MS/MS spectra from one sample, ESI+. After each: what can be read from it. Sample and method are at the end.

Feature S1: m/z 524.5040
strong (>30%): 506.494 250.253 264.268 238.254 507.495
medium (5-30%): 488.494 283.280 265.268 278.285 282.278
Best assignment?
Lipid: Cer 33:1;O2 (C33H65NO3, [M+H]+). Elutes at 9.6 min.

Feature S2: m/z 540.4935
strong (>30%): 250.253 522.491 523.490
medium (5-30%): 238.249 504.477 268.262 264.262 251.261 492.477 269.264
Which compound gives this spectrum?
The ion is C33H66NO4+. Elutes at 9.3 min.

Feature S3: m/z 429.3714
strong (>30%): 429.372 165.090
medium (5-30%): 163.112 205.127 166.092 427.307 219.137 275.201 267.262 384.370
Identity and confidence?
The ion is C29H49O2+. Elutes at 9.7 min.

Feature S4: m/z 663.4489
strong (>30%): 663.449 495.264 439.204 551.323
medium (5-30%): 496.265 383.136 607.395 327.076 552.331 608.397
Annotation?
Formula C42H63O4P, ion [M+H]+. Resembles Tris(2,4-di-tert-butylphenyl)phosphate (CC(C)(C)c1ccc(OP(=O)(Oc2ccc(C(C)(C)C)cc2C(C)(C)C)Oc2ccc(C(C)(C)C)cc2C(C)(C)C)c(C(C)(C)C)c1) but not peak for peak; possibly an isomer. Elutes at 9.2 min.

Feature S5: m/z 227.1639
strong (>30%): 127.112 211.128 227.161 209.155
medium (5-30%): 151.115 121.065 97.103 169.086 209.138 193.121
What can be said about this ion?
The ion is C13H23O3+. Elutes at 8.9 min.
Possible structures for C13H22O3 [M+H]+ (probability): 5-oxooctan-4-yl pent-4-enoate, C=CCCC(=O)OC(CCC)C(=O)CCC 0.26; 6,6-dimethyl-2,5,10-undecanetrione, CC(=O)CCCC(C)(C)C(=O)CCC(C)=O 0.20; 4-(2,2-dimethylpropanoyl)-4-(3-methylbutyl)oxetan-2-one, CC(C)CCC1(C(=O)C(C)(C)C)CC(=O)O1 0.05; other 0.49

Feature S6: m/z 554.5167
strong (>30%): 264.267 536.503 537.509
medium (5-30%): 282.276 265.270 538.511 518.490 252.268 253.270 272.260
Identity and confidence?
C34H68NO4+; most likely C34H67NO4 as [M+H]+. No structure assigned. Elutes at 9.5 min.

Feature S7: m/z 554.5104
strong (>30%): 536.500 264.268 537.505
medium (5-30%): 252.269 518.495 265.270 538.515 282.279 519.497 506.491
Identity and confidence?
C34H68NO4+; most likely C34H67NO4 as [M+H]+. No structure assigned. Likely class: Organooxygen compounds. Elutes at 9.5 min.

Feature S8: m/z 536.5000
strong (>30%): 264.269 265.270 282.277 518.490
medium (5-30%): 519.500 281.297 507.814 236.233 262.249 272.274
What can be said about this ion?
Lipid: Cer 18:1;O2/16:1 (C34H65NO3, [M+H]+). Double-bond positions are not determined. Possibly an in-source product of S6. Elutes at 9.5 min.

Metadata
Organism or sample type: Homo sapiens
Mass spectrometer: maXis
Preparation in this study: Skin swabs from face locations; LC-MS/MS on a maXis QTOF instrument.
Run details: time: day 1, 24 hours after first use; material: facial skin swab; treatment: Colgate facial cleanser
Dataset: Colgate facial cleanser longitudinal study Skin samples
